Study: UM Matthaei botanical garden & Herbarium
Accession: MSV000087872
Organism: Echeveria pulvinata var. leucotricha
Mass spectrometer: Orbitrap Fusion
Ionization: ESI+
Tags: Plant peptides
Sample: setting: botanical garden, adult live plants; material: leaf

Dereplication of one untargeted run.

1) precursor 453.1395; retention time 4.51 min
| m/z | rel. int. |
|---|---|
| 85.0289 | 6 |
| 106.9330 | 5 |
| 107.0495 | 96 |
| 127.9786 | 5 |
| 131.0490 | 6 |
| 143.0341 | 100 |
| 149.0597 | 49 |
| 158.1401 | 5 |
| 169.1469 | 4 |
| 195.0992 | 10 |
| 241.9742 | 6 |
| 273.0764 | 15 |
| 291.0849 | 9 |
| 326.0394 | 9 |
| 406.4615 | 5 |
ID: Ion C21H25O11+, likely [M+H]+ of C21H24O11; structure open. Class: Flavonoids.
Fragment ions: m/z 85.0289 C4H5O2+; m/z 107.0495 C7H7O+; m/z 131.0490 C9H7O+; m/z 143.0341 C6H7O4+; m/z 149.0597 C9H9O2+; m/z 273.0764 C15H13O5+

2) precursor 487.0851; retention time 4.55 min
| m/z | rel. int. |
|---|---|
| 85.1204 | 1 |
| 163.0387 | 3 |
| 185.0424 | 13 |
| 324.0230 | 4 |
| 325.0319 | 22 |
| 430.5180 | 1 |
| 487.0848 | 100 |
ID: [M+Na]+ of C21H20O12: Hyperoside, O=c1c(OC2OC(CO)C(O)C(O)C2O)c(-c2ccc(O)c(O)c2)oc2cc(O)cc(O)c12, or an isomer much like it. Class: Flavonoids.
Fragment ions: m/z 163.0387 C9H7O3+; m/z 185.0424 C6H10NaO5+; m/z 325.0319 C15H10NaO7+; m/z 487.0848 precursor
Possible structures for C21H20O12 [M+Na]+ (probability): Hyperoside, O=c1c(OC2OC(CO)C(O)C(O)C2O)c(-c2ccc(O)c(O)c2)oc2cc(O)cc(O)c12 0.30; Isoquercitroside, O=c1c(OC2OC(C(O)CO)C(O)C2O)c(-c2ccc(O)c(O)c2)oc2cc(O)cc(O)c12 0.09; O=c1c(OC2OC(CO)C(O)C(O)C2O)c(-c2cc(O)cc(O)c2)oc2cc(O)cc(O)c12 0.03; not listed 0.58

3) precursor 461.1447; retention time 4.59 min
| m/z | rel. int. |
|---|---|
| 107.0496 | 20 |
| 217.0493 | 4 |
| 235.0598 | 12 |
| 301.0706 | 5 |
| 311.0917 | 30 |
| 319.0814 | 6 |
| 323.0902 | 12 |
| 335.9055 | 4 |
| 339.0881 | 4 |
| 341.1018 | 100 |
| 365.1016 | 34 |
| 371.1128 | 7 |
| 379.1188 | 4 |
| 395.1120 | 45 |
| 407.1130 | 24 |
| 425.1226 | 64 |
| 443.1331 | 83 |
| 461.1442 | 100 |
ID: Ion C23H25O10+, likely [M+H]+ of C23H24O10; structure open.
Fragment ions: m/z 107.0496 C7H7O+; m/z 217.0493 C12H9O4+; m/z 235.0598 C12H11O5+; m/z 301.0706 C16H13O6+; m/z 311.0917 C18H15O5+; m/z 319.0814 C16H15O7+; m/z 339.0881 C19H15O6+; m/z 341.1018 C19H17O6+; m/z 365.1016 C21H17O6+; m/z 371.1128 C20H19O7+; m/z 407.1130 C23H19O7+; m/z 461.1442 precursor

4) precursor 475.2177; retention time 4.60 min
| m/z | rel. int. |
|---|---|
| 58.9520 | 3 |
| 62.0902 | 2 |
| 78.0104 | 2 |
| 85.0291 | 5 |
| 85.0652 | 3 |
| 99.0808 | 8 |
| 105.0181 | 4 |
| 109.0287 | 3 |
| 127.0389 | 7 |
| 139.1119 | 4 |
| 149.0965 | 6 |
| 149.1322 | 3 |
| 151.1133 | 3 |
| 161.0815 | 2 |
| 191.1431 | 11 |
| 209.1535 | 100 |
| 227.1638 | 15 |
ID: Ion formula C22H35O11+; adduct and structure open.
Fragment ions: m/z 85.0291 C4H5O2+; m/z 99.0808 C6H11O+; m/z 127.0389 C6H7O3+; m/z 149.0965 C10H13O+; m/z 191.1431 C13H19O+; m/z 209.1535 C13H21O2+; m/z 227.1638 C13H23O3+

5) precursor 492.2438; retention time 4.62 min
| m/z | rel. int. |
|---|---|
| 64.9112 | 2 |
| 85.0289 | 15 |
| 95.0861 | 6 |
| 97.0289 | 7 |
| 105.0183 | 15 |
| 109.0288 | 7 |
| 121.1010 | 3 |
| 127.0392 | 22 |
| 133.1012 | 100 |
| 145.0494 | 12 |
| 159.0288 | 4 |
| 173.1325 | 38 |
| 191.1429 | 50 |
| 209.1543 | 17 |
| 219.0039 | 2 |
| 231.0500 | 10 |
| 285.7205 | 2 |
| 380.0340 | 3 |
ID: Ion C22H38NO11+, likely [M+NH4]+ of C22H34O11; structure open.
Fragment ions: m/z 85.0289 C4H5O2+; m/z 95.0861 C7H11+; m/z 97.0289 C5H5O2+; m/z 105.0183 C3H5O4+; m/z 109.0288 C6H5O2+; m/z 127.0392 C6H7O3+; m/z 133.1012 C10H13+; m/z 145.0494 C6H9O4+; m/z 173.1325 C13H17+; m/z 191.1429 C13H19O+; m/z 209.1543 C13H21O2+; m/z 231.0500 C9H11O7+

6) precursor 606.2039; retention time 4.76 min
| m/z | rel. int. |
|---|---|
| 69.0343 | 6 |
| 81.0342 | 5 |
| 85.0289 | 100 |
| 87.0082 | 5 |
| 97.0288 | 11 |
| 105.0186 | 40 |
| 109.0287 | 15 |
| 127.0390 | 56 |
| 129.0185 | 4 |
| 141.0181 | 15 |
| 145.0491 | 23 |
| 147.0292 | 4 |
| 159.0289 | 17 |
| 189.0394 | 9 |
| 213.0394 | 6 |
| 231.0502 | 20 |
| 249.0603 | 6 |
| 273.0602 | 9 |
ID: Ion C25H36NO16+, likely [M+NH4]+ of C25H32O16; structure open. Class: Organooxygen compounds.
Fragment ions: m/z 69.0343 C4H5O+; m/z 81.0342 C5H5O+; m/z 85.0289 C4H5O2+; m/z 87.0082 C3H3O3+; m/z 97.0288 C5H5O2+; m/z 105.0186 C3H5O4+; m/z 109.0287 C6H5O2+; m/z 127.0390 C6H7O3+; m/z 141.0181 C6H5O4+; m/z 145.0491 C6H9O4+; m/z 147.0292 C5H7O5+; m/z 159.0289 C6H7O5+; m/z 189.0394 C7H9O6+; m/z 213.0394 C9H9O6+; m/z 231.0502 C9H11O7+; m/z 249.0603 C9H13O8+

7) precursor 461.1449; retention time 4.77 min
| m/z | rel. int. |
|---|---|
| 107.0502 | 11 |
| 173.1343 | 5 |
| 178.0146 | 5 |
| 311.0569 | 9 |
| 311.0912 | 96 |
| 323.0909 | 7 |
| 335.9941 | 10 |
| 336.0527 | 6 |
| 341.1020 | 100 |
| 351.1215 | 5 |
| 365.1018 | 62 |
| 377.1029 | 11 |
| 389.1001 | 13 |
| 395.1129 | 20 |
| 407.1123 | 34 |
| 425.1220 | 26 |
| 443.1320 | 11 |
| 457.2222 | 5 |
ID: Ion C23H25O10+, likely [M+H]+ of C23H24O10; structure open.
Fragment ions: m/z 107.0502 C7H7O+; m/z 311.0569 C17H11O6+; m/z 311.0912 C18H15O5+; m/z 341.1020 C19H17O6+; m/z 365.1018 C21H17O6+; m/z 377.1029 C22H17O6+; m/z 395.1129 C22H19O7+; m/z 407.1123 C23H19O7+

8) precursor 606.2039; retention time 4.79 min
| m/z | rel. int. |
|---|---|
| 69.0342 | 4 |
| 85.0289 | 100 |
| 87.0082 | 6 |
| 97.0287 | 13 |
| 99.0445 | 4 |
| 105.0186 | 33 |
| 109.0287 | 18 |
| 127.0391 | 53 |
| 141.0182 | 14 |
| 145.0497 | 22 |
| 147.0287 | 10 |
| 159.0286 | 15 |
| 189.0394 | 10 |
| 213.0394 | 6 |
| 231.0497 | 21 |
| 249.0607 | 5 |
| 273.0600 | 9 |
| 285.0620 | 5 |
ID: Ion C25H36NO16+, likely [M+NH4]+ of C25H32O16; structure open. Class: Organooxygen compounds.
Fragment ions: m/z 69.0342 C4H5O+; m/z 85.0289 C4H5O2+; m/z 87.0082 C3H3O3+; m/z 97.0287 C5H5O2+; m/z 99.0445 C5H7O2+; m/z 105.0186 C3H5O4+; m/z 109.0287 C6H5O2+; m/z 127.0391 C6H7O3+; m/z 141.0182 C6H5O4+; m/z 145.0497 C6H9O4+; m/z 147.0287 C5H7O5+; m/z 159.0286 C6H7O5+; m/z 189.0394 C7H9O6+; m/z 213.0394 C9H9O6+; m/z 231.0497 C9H11O7+; m/z 249.0607 C9H13O8+; m/z 285.0620 C12H13O8+

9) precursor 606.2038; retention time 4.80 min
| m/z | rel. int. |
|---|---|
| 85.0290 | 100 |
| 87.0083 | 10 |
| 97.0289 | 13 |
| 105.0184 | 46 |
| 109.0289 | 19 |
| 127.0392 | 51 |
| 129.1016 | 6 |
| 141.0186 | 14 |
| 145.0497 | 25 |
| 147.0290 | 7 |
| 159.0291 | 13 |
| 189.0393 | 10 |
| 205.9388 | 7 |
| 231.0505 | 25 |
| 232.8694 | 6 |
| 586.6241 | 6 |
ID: Ion C25H36NO16+, likely [M+NH4]+ of C25H32O16; structure open. Class: Organooxygen compounds.
Fragment ions: m/z 85.0290 C4H5O2+; m/z 87.0083 C3H3O3+; m/z 97.0289 C5H5O2+; m/z 105.0184 C3H5O4+; m/z 109.0289 C6H5O2+; m/z 127.0392 C6H7O3+; m/z 141.0186 C6H5O4+; m/z 145.0497 C6H9O4+; m/z 147.0290 C5H7O5+; m/z 159.0291 C6H7O5+; m/z 189.0393 C7H9O6+; m/z 231.0505 C9H11O7+

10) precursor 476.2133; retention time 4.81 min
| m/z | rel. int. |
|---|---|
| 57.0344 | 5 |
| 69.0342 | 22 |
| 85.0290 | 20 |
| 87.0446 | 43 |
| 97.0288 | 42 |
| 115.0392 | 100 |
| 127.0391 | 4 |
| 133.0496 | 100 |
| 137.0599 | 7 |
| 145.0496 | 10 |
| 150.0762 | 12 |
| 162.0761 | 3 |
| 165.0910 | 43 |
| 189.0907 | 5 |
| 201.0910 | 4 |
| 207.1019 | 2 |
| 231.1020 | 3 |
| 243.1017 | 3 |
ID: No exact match. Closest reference: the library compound, CC(C)=CCc1cc(OC2OC(COC3OCC(O)(CO)C3O)C(O)C(O)C2O)ccc1O ([M+NH4]+ 490.2283), shifted by -14.0157 (-CH2). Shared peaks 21, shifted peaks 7. Formula C21H30O11, [M+NH4]+. Reads as one CH2 fewer (demethylated form or lower homolog). The scaffold is a hypothesis.
Fragment ions: m/z 57.0344 C3H5O+; m/z 69.0342 C4H5O+; m/z 85.0290 C4H5O2+; m/z 87.0446 C4H7O2+; m/z 97.0288 C5H5O2+; m/z 115.0392 C5H7O3+; m/z 127.0391 C6H7O3+; m/z 133.0496 C5H9O4+; m/z 145.0496 C6H9O4+; m/z 150.0762 C5H12NO4+; m/z 165.0910 C10H13O2+; m/z 189.0907 C12H13O2+; m/z 207.1019 C12H15O3+; m/z 231.1020 C14H15O3+; m/z 243.1017 C15H15O3+

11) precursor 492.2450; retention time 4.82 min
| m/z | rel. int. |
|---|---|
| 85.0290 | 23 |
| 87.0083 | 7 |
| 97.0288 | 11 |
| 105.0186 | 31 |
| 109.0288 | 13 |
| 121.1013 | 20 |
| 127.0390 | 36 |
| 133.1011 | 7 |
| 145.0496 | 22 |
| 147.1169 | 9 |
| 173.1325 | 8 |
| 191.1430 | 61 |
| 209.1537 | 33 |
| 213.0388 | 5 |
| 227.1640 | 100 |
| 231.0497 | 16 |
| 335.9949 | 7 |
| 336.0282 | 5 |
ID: Ion C22H38NO11+, likely [M+NH4]+ of C22H34O11; structure open.
Fragment ions: m/z 85.0290 C4H5O2+; m/z 87.0083 C3H3O3+; m/z 97.0288 C5H5O2+; m/z 105.0186 C3H5O4+; m/z 109.0288 C6H5O2+; m/z 121.1013 C9H13+; m/z 127.0390 C6H7O3+; m/z 133.1011 C10H13+; m/z 145.0496 C6H9O4+; m/z 147.1169 C11H15+; m/z 173.1325 C13H17+; m/z 191.1430 C13H19O+; m/z 209.1537 C13H21O2+; m/z 227.1640 C13H23O3+; m/z 231.0497 C9H11O7+

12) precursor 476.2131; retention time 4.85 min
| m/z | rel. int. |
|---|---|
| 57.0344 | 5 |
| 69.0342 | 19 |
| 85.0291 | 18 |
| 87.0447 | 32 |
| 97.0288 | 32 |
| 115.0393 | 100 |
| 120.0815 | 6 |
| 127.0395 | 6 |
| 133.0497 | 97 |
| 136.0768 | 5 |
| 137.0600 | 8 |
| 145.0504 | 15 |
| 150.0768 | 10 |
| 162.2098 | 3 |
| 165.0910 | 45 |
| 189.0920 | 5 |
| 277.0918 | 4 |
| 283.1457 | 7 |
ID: Level 3: related to the [M+NH4]+ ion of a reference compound, CC(C)=CCc1cc(OC2OC(COC3OCC(O)(CO)C3O)C(O)C(O)C2O)ccc1O, with -CH2 (-14.0157 Da). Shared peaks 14, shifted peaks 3. Ion C21H34NO11+, neutral C21H30O11. Treat the relationship as a lead only.
Fragment ions: m/z 57.0344 C3H5O+; m/z 69.0342 C4H5O+; m/z 85.0291 C4H5O2+; m/z 87.0447 C4H7O2+; m/z 97.0288 C5H5O2+; m/z 115.0393 C5H7O3+; m/z 127.0395 C6H7O3+; m/z 133.0497 C5H9O4+; m/z 145.0504 C6H9O4+; m/z 150.0768 C5H12NO4+; m/z 165.0910 C10H13O2+; m/z 189.0920 C12H13O2+; m/z 277.0918 C11H17O8+

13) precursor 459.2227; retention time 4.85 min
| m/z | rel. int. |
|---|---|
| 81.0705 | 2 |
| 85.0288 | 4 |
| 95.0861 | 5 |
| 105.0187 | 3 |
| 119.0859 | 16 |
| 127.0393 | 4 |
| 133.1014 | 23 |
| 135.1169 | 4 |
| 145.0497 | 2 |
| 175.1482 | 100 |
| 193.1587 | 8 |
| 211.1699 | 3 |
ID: Ion formula C22H35O10+; adduct and structure open.
Fragment ions: m/z 85.0288 C4H5O2+; m/z 95.0861 C7H11+; m/z 119.0859 C9H11+; m/z 133.1014 C10H13+; m/z 175.1482 C13H19+; m/z 193.1587 C13H21O+

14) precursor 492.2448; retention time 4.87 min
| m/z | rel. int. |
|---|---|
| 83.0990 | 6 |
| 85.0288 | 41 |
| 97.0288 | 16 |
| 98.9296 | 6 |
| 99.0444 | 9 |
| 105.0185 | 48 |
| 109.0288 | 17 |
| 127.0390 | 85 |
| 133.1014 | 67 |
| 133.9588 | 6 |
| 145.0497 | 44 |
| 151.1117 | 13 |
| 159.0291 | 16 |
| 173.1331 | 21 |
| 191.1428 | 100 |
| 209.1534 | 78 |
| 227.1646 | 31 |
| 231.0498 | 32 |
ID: Ion C22H38NO11+, likely [M+NH4]+ of C22H34O11; structure open.
Fragment ions: m/z 85.0288 C4H5O2+; m/z 97.0288 C5H5O2+; m/z 99.0444 C5H7O2+; m/z 105.0185 C3H5O4+; m/z 109.0288 C6H5O2+; m/z 127.0390 C6H7O3+; m/z 133.1014 C10H13+; m/z 145.0497 C6H9O4+; m/z 151.1117 C10H15O+; m/z 159.0291 C6H7O5+; m/z 173.1331 C13H17+; m/z 191.1428 C13H19O+; m/z 209.1534 C13H21O2+; m/z 227.1646 C13H23O3+; m/z 231.0498 C9H11O7+

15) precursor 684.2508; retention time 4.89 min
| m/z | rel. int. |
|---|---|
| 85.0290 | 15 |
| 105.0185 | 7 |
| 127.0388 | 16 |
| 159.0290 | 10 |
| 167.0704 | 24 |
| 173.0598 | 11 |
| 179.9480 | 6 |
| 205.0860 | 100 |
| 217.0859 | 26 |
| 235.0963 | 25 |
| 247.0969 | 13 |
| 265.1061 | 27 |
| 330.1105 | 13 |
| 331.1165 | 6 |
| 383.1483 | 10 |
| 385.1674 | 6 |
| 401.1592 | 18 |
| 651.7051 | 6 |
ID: Ion C31H42NO16+, likely [M+NH4]+ of C31H38O16; structure open.
Fragment ions: m/z 85.0290 C4H5O2+; m/z 105.0185 C3H5O4+; m/z 127.0388 C6H7O3+; m/z 159.0290 C6H7O5+; m/z 167.0704 C9H11O3+; m/z 173.0598 C11H9O2+; m/z 205.0860 C12H13O3+; m/z 217.0859 C13H13O3+; m/z 235.0963 C13H15O4+; m/z 247.0969 C14H15O4+; m/z 330.1105 C18H18O6+•; m/z 401.1592 C22H25O7+
Possible structures for C31H38O16 [M+NH4]+ (probability): COc1cc(C2OCC3C(c4cc(OC)c(OC5OC(COC(=O)CC(=O)O)C(O)C(O)C5O)c(OC)c4)OCC23)cc(OC)c1O (in silico) 0.22; not listed 0.78

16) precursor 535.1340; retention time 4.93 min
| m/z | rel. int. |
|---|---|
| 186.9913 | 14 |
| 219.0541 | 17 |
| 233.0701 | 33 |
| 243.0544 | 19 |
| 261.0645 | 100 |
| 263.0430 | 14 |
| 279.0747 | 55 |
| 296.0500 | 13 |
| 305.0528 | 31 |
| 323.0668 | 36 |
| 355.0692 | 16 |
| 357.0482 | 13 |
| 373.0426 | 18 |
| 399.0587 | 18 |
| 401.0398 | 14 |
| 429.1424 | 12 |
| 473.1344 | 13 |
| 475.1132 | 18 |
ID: No annotation.

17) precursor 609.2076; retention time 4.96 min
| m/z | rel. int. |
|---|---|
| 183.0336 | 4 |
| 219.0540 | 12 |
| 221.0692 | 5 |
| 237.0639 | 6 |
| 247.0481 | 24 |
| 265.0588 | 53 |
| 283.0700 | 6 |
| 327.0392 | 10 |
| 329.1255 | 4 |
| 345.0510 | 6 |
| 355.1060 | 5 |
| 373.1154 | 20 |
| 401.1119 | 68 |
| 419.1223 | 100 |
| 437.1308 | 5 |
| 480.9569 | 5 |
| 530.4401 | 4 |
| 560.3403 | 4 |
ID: Unassigned.

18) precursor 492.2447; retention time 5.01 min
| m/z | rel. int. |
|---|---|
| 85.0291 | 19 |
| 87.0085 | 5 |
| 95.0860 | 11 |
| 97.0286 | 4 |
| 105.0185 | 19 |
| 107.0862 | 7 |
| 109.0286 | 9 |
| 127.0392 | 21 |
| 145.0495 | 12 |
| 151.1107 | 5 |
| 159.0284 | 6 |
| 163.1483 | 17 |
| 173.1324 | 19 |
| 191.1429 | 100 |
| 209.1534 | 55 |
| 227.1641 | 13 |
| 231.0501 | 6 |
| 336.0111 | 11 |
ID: Ion C22H38NO11+, likely [M+NH4]+ of C22H34O11; structure open.
Fragment ions: m/z 85.0291 C4H5O2+; m/z 87.0085 C3H3O3+; m/z 95.0860 C7H11+; m/z 97.0286 C5H5O2+; m/z 105.0185 C3H5O4+; m/z 107.0862 C8H11+; m/z 109.0286 C6H5O2+; m/z 127.0392 C6H7O3+; m/z 145.0495 C6H9O4+; m/z 159.0284 C6H7O5+; m/z 163.1483 C12H19+; m/z 173.1324 C13H17+; m/z 191.1429 C13H19O+; m/z 209.1534 C13H21O2+; m/z 227.1641 C13H23O3+; m/z 231.0501 C9H11O7+

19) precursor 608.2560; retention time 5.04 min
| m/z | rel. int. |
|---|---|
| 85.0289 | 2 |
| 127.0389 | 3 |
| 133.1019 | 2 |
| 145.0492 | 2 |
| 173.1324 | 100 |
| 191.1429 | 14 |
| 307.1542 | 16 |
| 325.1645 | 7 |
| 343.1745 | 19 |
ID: Unknown.

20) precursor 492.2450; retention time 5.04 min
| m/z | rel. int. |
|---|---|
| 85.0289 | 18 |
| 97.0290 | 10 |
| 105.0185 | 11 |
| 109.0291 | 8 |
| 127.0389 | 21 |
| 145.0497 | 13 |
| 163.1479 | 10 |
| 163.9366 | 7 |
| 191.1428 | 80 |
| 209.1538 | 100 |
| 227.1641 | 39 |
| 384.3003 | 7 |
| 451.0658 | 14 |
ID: Ion C22H38NO11+, likely [M+NH4]+ of C22H34O11; structure open.
Fragment ions: m/z 85.0289 C4H5O2+; m/z 97.0290 C5H5O2+; m/z 105.0185 C3H5O4+; m/z 109.0291 C6H5O2+; m/z 127.0389 C6H7O3+; m/z 145.0497 C6H9O4+; m/z 163.1479 C12H19+; m/z 191.1428 C13H19O+; m/z 209.1538 C13H21O2+; m/z 227.1641 C13H23O3+

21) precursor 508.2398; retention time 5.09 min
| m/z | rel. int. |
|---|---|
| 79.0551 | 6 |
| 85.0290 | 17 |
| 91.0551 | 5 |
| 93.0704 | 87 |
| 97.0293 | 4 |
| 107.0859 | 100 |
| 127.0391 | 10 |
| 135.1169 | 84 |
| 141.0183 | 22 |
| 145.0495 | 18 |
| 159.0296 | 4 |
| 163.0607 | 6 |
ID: Ion C22H38NO12+, likely [M+NH4]+ of C22H34O12; structure open.
Fragment ions: m/z 79.0551 C6H7+; m/z 85.0290 C4H5O2+; m/z 91.0551 C7H7+; m/z 93.0704 C7H9+; m/z 107.0859 C8H11+; m/z 127.0391 C6H7O3+; m/z 135.1169 C10H15+; m/z 141.0183 C6H5O4+; m/z 145.0495 C6H9O4+; m/z 159.0296 C6H7O5+; m/z 163.0607 C6H11O5+

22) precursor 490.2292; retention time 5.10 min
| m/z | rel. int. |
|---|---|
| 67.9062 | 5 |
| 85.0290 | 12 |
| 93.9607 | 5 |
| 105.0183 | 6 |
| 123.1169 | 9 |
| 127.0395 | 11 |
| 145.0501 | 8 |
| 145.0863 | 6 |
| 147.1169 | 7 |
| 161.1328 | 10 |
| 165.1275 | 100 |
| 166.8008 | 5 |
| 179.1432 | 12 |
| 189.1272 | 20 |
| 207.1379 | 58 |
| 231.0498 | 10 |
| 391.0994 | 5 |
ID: Ion C22H36NO11+, likely [M+NH4]+ of C22H32O11; structure open.
Fragment ions: m/z 85.0290 C4H5O2+; m/z 105.0183 C3H5O4+; m/z 123.1169 C9H15+; m/z 127.0395 C6H7O3+; m/z 145.0501 C6H9O4+; m/z 145.0863 C7H13O3+; m/z 147.1169 C11H15+; m/z 161.1328 C12H17+; m/z 165.1275 C11H17O+; m/z 179.1432 C12H19O+; m/z 189.1272 C13H17O+; m/z 207.1379 C13H19O2+; m/z 231.0498 C9H11O7+

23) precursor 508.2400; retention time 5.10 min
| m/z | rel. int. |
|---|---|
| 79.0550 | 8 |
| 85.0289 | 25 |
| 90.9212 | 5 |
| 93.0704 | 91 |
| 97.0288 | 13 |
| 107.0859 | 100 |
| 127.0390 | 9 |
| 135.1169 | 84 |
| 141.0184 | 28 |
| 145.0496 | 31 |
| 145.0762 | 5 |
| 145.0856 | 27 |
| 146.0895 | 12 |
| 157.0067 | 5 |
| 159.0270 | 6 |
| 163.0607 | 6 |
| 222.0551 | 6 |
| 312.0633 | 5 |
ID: Ion C22H38NO12+, likely [M+NH4]+ of C22H34O12; structure open.
Fragment ions: m/z 79.0550 C6H7+; m/z 85.0289 C4H5O2+; m/z 93.0704 C7H9+; m/z 97.0288 C5H5O2+; m/z 107.0859 C8H11+; m/z 127.0390 C6H7O3+; m/z 135.1169 C10H15+; m/z 141.0184 C6H5O4+; m/z 145.0496 C6H9O4+; m/z 145.0856 C7H13O3+; m/z 163.0607 C6H11O5+; m/z 222.0551 C14H8NO2+

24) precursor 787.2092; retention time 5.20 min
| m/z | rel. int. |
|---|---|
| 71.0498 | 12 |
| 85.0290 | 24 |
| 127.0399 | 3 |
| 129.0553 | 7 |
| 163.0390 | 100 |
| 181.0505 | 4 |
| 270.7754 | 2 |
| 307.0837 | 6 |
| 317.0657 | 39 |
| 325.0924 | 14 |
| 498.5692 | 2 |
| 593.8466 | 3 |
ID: Ion formula C37H39O19+; adduct and structure open. Class: Flavonoids.
Fragment ions: m/z 71.0498 C4H7O+; m/z 85.0290 C4H5O2+; m/z 129.0553 C6H9O3+; m/z 163.0390 C9H7O3+; m/z 181.0505 C9H9O4+; m/z 317.0657 C16H13O7+; m/z 325.0924 C15H17O8+

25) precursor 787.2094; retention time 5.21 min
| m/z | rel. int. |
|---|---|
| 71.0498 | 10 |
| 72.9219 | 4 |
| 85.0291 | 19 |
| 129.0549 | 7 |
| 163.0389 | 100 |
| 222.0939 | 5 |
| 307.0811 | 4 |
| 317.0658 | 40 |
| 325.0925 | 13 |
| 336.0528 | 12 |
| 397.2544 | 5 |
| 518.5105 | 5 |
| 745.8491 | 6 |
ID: Ion C37H39O19+, likely [M+H]+ of C37H38O19; structure open.
Fragment ions: m/z 71.0498 C4H7O+; m/z 85.0291 C4H5O2+; m/z 129.0549 C6H9O3+; m/z 163.0389 C9H7O3+; m/z 307.0811 C15H15O7+; m/z 317.0658 C16H13O7+; m/z 325.0925 C15H17O8+; m/z 397.2544 C29H33O+

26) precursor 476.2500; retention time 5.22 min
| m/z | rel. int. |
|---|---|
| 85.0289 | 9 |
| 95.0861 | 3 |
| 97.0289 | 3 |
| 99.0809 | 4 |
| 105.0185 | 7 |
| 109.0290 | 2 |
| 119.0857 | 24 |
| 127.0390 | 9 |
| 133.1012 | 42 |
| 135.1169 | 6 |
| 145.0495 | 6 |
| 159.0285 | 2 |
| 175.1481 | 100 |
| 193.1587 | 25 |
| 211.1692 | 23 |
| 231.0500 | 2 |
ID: Ion C22H38NO10+, likely [M+NH4]+ of C22H34O10; structure open.
Fragment ions: m/z 85.0289 C4H5O2+; m/z 99.0809 C6H11O+; m/z 105.0185 C3H5O4+; m/z 119.0857 C9H11+; m/z 127.0390 C6H7O3+; m/z 133.1012 C10H13+; m/z 135.1169 C10H15+; m/z 145.0495 C6H9O4+; m/z 175.1481 C13H19+; m/z 193.1587 C13H21O+; m/z 211.1692 C13H23O2+
Possible structures for C22H34O10 [M+NH4]+ (probability): CC1=CC(=O)CC(C)(C)C1CCC(C)OC1OC(COC(=O)CC(=O)O)C(O)C(O)C1O 0.38; CC(=O)CCC1=C(C)CC(OC2OC(COC(=O)CC(=O)O)C(O)C(O)C2O)CC1(C)C (in silico) 0.04; not listed 0.58

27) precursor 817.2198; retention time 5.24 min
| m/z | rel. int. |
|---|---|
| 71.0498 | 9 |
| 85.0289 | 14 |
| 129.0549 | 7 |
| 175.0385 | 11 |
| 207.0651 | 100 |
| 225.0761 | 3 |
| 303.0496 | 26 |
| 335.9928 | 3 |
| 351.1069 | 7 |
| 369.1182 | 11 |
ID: Ion formula C38H41O20+; adduct and structure open. Class: Flavonoids.
Fragment ions: m/z 71.0498 C4H7O+; m/z 85.0289 C4H5O2+; m/z 129.0549 C6H9O3+; m/z 175.0385 C10H7O3+; m/z 207.0651 C11H11O4+; m/z 369.1182 C17H21O9+

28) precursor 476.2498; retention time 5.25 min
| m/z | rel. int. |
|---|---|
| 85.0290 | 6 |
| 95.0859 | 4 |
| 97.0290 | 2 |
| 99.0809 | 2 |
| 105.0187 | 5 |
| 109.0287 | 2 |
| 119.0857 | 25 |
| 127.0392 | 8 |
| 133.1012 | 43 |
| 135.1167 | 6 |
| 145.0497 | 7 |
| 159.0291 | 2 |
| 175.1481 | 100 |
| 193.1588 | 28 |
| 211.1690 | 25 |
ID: Ion C22H38NO10+, likely [M+NH4]+ of C22H34O10; structure open.
Fragment ions: m/z 85.0290 C4H5O2+; m/z 105.0187 C3H5O4+; m/z 119.0857 C9H11+; m/z 127.0392 C6H7O3+; m/z 133.1012 C10H13+; m/z 135.1167 C10H15+; m/z 145.0497 C6H9O4+; m/z 175.1481 C13H19+; m/z 193.1588 C13H21O+; m/z 211.1690 C13H23O2+
Possible structures for C22H34O10 [M+NH4]+ (probability): CC1=CC(=O)CC(C)(C)C1CCC(C)OC1OC(COC(=O)CC(=O)O)C(O)C(O)C1O 0.38; CC(=O)CCC1=C(C)CC(OC2OC(COC(=O)CC(=O)O)C(O)C(O)C2O)CC1(C)C (in silico) 0.04; not listed 0.58

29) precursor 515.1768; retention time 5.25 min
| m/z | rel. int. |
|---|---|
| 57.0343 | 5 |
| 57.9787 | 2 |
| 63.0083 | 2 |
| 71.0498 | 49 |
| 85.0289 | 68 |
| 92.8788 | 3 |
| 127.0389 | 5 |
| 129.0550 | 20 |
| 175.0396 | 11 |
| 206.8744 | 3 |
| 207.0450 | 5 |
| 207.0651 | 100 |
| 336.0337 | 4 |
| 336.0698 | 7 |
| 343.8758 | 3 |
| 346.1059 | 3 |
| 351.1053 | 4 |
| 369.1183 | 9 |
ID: Ion formula probably C23H31O13+.
Fragment ions: m/z 57.0343 C3H5O+; m/z 71.0498 C4H7O+; m/z 85.0289 C4H5O2+; m/z 127.0389 C6H7O3+; m/z 129.0550 C6H9O3+; m/z 175.0396 C10H7O3+; m/z 207.0651 C11H11O4+; m/z 369.1183 C17H21O9+
